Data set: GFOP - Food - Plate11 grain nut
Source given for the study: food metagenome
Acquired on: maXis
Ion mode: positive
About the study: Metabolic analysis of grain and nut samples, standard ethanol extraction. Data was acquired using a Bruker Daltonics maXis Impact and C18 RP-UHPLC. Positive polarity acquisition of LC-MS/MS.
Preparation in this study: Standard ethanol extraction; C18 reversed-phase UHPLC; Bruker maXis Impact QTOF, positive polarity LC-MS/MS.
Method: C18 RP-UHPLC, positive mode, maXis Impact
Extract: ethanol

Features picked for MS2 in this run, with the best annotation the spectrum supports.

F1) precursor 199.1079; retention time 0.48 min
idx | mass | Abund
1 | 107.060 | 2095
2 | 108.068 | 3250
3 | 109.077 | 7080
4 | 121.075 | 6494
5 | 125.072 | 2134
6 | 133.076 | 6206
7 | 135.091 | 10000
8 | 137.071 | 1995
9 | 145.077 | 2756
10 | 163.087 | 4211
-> C9H15N2O3+; most likely C9H14N2O3 as [M+H]+. No structure assigned. Likely class: Diazines.
Structure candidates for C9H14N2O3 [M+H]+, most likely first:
- 2-Methyl-3-(2',3',4'-trihydroxybutyl)pyrazine, Cc1nccnc1CC(O)C(O)CO, p=36%
- 4-(6-methylpyrazin-2-yl)butane-1,2,3-triol, Cc1cncc(CC(O)C(O)CO)n1, p=17%
- not listed, p=47%

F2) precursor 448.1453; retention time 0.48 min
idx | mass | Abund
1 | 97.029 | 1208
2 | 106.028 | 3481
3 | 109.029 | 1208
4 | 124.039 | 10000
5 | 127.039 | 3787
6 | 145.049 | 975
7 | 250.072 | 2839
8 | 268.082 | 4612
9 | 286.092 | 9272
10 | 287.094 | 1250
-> C18H26NO12+; most likely C18H25NO12 as [M+H]+. No structure assigned.
Structure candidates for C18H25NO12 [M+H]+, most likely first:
- O=C(OCC1OC(OC2(CO)OC(CO)C(O)C2O)C(O)C(O)C1O)c1cccnc1 (in silico), p=16%
- O=C(OCC1OC(OC2OC(CO)C(O)C(O)C2O)C(O)C(O)C1O)c1cccnc1 (in silico), p=5%
- not listed, p=79%

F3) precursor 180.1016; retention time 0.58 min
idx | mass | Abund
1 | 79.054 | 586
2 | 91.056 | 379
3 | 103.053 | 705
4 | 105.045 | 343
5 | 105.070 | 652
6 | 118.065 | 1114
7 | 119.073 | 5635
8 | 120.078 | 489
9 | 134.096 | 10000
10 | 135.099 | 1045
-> C10H14NO2+; most likely C10H13NO2 as [M+H]+. No structure assigned.
Structure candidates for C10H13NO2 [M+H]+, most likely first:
- N-Methylphenylalanine, CNC(Cc1ccccc1)C(=O)O, p=46%
- not listed, p=54%

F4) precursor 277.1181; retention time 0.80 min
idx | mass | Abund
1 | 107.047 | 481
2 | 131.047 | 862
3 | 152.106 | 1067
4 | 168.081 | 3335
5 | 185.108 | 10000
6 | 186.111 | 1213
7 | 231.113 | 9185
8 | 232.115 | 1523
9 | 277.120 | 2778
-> C14H17N2O4+; most likely C14H16N2O4 as [M+H]+. No structure assigned. Likely class: Carboxylic acids and derivatives.
Structure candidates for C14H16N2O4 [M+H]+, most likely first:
- N#CCCC(NC(Cc1ccccc1)C(=O)O)C(=O)O (in silico), p=16%
- not listed, p=84%

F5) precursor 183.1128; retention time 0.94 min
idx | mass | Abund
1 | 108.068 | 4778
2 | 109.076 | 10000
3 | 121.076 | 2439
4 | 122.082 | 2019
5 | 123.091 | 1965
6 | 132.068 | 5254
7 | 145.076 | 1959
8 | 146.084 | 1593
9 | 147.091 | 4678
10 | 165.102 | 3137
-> C9H15N2O2+; most likely C9H14N2O2 as [M+H]+. No structure assigned.

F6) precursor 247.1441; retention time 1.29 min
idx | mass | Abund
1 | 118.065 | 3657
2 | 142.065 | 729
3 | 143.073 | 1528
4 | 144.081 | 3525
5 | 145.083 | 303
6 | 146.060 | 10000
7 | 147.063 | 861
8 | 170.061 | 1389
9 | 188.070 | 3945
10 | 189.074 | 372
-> The ion is C14H19N2O2+.

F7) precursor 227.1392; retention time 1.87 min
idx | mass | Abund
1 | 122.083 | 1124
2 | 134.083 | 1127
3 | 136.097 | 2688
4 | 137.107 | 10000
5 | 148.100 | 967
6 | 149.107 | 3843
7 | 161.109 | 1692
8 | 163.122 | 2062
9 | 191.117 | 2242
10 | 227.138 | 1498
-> C11H19N2O3+; most likely C11H18N2O3 as [M+H]+. No structure assigned.

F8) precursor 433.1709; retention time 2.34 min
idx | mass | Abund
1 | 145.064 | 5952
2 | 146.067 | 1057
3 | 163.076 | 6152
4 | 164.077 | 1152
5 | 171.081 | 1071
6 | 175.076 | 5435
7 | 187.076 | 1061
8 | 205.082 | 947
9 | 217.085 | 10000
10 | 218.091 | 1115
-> The ion is C19H29O11+.

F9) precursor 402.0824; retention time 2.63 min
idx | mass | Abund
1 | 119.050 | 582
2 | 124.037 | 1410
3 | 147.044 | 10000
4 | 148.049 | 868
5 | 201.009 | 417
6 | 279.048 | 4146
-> The ion is C19H16NO9+.

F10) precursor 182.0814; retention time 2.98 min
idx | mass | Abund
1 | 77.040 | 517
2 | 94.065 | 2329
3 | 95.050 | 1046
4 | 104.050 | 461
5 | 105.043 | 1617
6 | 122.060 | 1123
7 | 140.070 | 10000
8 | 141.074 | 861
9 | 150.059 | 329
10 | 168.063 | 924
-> C9H12NO3+; most likely C9H11NO3 as [M+H]+. No structure assigned. Likely class: Pyridines and derivatives.

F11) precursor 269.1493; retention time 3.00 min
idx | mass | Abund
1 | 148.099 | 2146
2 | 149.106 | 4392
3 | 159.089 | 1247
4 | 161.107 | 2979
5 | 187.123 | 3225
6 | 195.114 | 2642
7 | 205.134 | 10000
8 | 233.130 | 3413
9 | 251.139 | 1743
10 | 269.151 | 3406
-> C13H21N2O4+; most likely C13H20N2O4 as [M+H]+. No structure assigned.

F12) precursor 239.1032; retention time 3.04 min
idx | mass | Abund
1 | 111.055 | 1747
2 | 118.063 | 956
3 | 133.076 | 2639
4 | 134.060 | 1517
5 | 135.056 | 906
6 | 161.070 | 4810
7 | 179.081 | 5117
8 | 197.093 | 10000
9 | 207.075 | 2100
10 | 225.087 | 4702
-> C11H15N2O4+; most likely C11H14N2O4 as [M+H]+. No structure assigned.
Structure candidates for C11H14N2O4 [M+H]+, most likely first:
- 4-[(2-methoxycarbonyl-4-pyridinyl)amino]butanoic acid, COC(=O)c1cc(NCCCC(=O)O)ccn1, p=27%
- not listed, p=73%

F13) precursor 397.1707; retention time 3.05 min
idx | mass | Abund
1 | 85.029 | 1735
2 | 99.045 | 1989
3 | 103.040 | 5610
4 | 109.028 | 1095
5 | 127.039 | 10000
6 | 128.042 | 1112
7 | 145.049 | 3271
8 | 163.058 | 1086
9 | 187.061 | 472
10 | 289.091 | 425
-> C16H29O11+; most likely C16H28O11 as [M+H]+. No structure assigned. Likely class: Saccharolipids.

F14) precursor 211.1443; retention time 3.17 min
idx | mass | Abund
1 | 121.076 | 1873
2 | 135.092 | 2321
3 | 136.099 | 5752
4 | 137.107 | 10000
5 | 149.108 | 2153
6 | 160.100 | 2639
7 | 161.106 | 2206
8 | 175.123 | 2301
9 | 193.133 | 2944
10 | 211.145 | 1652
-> C11H19N2O2+; most likely C11H18N2O2 as [M+H]+. No structure assigned.

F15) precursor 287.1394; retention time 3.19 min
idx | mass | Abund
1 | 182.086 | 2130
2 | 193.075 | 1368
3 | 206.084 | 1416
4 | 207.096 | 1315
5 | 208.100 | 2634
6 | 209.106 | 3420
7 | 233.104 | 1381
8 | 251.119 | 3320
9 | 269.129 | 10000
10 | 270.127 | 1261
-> C16H19N2O3+; most likely C16H18N2O3 as [M+H]+. No structure assigned. Likely class: Harmala alkaloids.
Structure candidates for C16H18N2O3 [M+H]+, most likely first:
- 5-(9H-pyrido[3,4-b]indol-1-yl)pentane-1,2,5-triol, OCC(O)CCC(O)c1nccc2c1[nH]c1ccccc12 (in silico), p=7%
- CC(C(O)CO)C(O)c1nccc2c1[nH]c1ccccc12 (in silico), p=5%
- OCC(O)C(O)CCc1nccc2c1[nH]c1ccccc12 (in silico), p=3%
- not listed, p=85%

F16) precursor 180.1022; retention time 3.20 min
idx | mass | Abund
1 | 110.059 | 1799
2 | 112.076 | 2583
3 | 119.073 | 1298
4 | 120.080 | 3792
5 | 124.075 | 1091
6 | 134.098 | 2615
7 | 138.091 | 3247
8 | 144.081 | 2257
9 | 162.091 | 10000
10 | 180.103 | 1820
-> The ion is C10H14NO2+. This ion alone may not settle the call.

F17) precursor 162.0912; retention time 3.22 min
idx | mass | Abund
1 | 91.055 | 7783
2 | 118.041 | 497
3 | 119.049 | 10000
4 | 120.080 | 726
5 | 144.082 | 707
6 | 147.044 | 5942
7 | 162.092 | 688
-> The ion is C10H12NO+.

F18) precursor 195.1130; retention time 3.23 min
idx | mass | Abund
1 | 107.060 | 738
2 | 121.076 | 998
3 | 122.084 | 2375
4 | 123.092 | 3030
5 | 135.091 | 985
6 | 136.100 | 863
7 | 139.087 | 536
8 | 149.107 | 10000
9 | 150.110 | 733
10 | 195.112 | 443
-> C10H15N2O2+; most likely C10H14N2O2 as [M+H]+. No structure assigned.
Structure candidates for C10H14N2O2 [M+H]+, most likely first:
- 4-(5,6-dimethylpyrazin-2-yl)butanoic acid, Cc1ncc(CCCC(=O)O)nc1C, p=10%
- Cc1cnc(C)c(CCCC(=O)O)n1 (in silico), p=7%
- Cc1cnc(CCCC(=O)O)c(C)n1 (in silico), p=4%
- not listed, p=79%

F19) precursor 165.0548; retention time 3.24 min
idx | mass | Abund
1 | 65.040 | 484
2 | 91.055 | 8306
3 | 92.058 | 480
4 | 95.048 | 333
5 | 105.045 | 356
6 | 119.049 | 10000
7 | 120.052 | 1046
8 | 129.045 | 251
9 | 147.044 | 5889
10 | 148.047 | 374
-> The ion is C9H9O3+.

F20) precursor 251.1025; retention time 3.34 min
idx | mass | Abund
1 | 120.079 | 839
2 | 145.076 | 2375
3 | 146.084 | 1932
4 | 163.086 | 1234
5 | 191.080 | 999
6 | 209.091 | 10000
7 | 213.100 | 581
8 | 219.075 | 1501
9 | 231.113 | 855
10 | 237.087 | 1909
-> C12H15N2O4+; most likely C12H14N2O4 as [M+H]+. No structure assigned.
Structure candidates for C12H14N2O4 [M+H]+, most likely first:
- COC(=O)c1cc(N2CCCC2C(=O)O)ccn1, p=17%
- COC(=O)c1ccc(N2CCCC2C(=O)O)cn1 (in silico), p=13%
- not listed, p=70%

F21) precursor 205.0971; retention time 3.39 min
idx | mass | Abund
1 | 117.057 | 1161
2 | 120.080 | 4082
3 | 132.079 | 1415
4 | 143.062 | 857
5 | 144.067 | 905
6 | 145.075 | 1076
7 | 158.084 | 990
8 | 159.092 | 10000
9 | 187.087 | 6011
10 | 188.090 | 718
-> C11H13N2O2+; most likely C11H12N2O2 as [M+H]+. No structure assigned.

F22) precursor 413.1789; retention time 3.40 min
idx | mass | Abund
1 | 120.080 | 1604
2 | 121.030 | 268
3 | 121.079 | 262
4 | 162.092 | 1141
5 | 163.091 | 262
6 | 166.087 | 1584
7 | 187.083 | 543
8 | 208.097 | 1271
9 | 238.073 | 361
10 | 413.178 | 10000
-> Unknown.

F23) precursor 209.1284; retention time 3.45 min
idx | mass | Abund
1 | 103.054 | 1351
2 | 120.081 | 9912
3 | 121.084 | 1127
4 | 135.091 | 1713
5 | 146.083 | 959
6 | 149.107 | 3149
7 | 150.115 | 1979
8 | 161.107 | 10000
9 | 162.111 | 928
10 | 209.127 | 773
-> The ion is C11H17N2O2+.

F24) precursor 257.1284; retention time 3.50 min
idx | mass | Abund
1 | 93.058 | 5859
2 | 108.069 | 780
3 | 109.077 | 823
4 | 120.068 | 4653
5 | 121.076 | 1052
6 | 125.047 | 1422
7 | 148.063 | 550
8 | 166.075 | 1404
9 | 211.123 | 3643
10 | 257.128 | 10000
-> The ion is C15H17N2O2+.

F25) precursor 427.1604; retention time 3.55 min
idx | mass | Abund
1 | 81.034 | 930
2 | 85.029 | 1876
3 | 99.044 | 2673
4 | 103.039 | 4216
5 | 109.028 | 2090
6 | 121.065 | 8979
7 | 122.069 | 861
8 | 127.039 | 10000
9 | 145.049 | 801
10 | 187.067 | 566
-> The ion is C20H27O10+.
Structure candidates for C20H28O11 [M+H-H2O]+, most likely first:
- CC(O)(CC(=O)O)CC(=O)OCC1OC(Oc2ccc(CCO)cc2)C(O)C(O)C1O, p=21%
- not listed, p=79%

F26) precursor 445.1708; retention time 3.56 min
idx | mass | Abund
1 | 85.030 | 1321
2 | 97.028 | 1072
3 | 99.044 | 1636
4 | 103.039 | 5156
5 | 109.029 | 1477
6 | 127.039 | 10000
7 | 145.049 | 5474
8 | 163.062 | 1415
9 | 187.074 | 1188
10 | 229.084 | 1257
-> C20H29O11+; most likely C20H28O11 as [M+H]+. No structure assigned. Likely class: Saccharolipids.
Structure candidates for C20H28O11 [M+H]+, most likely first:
- CC(O)(CC(=O)O)CC(=O)OCC1OC(OCCc2ccc(O)cc2)C(O)C(O)C1O (in silico), p=21%
- CC(O)(CC(=O)O)CC(=O)OCC1OC(Oc2ccc(CCO)cc2)C(O)C(O)C1O, p=4%
- not listed, p=75%

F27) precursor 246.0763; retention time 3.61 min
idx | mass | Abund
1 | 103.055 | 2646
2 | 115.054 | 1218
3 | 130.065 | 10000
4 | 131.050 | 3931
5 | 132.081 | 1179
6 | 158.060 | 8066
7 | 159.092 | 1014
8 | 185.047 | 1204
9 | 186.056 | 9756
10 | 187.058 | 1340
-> C13H12NO4+; most likely C13H11NO4 as [M+H]+. No structure assigned.
Structure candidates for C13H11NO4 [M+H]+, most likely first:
- 5-acetamido-1-hydroxynaphthalene-2-carboxylic acid, CC(=O)Nc1cccc2c(O)c(C(=O)O)ccc12, p=18%
- not listed, p=82%

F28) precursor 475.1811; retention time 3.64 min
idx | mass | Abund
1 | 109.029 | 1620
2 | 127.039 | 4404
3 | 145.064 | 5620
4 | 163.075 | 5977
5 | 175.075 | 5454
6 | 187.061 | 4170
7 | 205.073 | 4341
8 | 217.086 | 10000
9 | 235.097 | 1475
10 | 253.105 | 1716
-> C21H31O12+; most likely C21H30O12 as [M+H]+. No structure assigned.

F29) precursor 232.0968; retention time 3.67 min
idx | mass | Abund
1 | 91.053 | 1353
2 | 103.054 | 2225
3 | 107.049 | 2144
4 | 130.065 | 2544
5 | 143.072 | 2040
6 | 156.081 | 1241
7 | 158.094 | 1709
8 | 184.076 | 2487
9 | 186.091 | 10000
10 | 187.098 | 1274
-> C13H14NO3+; most likely C13H13NO3 as [M+H]+. No structure assigned.
Structure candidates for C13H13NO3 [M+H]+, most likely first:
- 2-(furan-2-ylamino)-3-phenylpropanoic acid, O=C(O)C(Cc1ccccc1)Nc1ccco1, p=14%
- O=C(O)C(Cc1ccccc1)N1CC=CC1=O (in silico), p=14%
- 2-(but-3-ynoylamino)-3-phenylpropanoic acid, C#CCC(=O)NC(Cc1ccccc1)C(=O)O, p=3%
- not listed, p=69%

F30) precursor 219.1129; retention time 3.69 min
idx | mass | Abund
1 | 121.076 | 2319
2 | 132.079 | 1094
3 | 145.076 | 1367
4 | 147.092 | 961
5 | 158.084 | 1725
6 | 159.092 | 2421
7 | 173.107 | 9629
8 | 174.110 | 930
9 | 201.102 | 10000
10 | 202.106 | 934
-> C12H15N2O2+; most likely C12H14N2O2 as [M+H]+. No structure assigned.
Structure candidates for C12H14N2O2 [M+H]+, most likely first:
- [5-[(3,6-dimethylpyrazin-2-yl)methyl]furan-2-yl]methanol, Cc1cnc(C)c(Cc2ccc(CO)o2)n1, p=6%
- [5-[(3,5-dimethylpyrazin-2-yl)methyl]furan-2-yl]methanol, Cc1cnc(Cc2ccc(CO)o2)c(C)n1, p=5%
- not listed, p=89%

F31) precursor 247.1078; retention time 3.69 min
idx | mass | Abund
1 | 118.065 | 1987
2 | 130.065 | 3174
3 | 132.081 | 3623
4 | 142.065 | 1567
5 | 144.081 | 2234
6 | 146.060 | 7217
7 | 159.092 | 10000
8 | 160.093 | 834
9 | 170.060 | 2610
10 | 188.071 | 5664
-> Putatively N-Acetyltryptophan (C13H14N2O3, [M+H]+): CC(O)=NC(Cc1c[nH]c2ccccc12)C(=O)O A positional isomer or stereoisomer could give the same spectrum.

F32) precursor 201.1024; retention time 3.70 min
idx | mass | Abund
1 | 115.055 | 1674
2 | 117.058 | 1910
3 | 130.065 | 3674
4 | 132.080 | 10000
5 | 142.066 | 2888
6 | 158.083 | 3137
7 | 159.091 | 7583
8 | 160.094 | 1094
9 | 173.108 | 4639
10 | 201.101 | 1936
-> The ion is C12H13N2O+. This ion alone may not settle the call.

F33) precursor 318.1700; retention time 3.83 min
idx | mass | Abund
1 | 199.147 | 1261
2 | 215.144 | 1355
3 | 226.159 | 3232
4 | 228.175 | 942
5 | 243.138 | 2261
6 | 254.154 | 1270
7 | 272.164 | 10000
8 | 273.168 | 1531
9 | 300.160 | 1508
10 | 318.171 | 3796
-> The ion is C18H24NO4+.

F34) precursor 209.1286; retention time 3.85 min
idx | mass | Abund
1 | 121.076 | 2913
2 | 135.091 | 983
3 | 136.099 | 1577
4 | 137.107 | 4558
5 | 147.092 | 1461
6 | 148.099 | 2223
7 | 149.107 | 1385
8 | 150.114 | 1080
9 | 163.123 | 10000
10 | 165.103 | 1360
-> The ion is C11H17N2O2+.

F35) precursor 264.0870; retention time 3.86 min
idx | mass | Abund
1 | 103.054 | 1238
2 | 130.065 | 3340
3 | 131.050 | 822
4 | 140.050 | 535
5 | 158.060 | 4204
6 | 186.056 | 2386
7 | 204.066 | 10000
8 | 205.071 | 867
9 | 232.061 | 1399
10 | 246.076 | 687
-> C13H14NO5+; most likely C13H13NO5 as [M+H]+. No structure assigned.

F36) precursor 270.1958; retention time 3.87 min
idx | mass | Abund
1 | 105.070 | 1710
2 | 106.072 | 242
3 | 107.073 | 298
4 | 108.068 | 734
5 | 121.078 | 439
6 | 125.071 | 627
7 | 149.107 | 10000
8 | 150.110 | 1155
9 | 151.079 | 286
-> The ion is C17H24N3+.

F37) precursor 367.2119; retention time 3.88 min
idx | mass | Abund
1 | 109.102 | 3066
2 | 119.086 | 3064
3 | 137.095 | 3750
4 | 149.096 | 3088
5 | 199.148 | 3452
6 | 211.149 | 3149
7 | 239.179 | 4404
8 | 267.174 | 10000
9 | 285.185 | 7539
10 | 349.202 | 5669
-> The ion is C20H31O6+.

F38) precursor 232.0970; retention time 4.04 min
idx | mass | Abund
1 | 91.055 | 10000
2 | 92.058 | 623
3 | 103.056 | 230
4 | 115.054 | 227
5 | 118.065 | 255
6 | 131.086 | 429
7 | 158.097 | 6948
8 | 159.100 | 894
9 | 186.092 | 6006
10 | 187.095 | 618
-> C13H14NO3+; most likely C13H13NO3 as [M+H]+. No structure assigned.
Structure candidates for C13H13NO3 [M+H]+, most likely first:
- O=C(O)C(Cc1ccccc1)N1CC=CC1=O (in silico), p=9%
- O=C(O)C1CCC(=O)N1C=Cc1ccccc1 (in silico), p=4%
- 1-benzyl-3-oxa-8-azabicyclo[3.2.1]octane-2,4-dione, O=C1OC(=O)C2(Cc3ccccc3)CCC1N2, p=4%
- not listed, p=83%
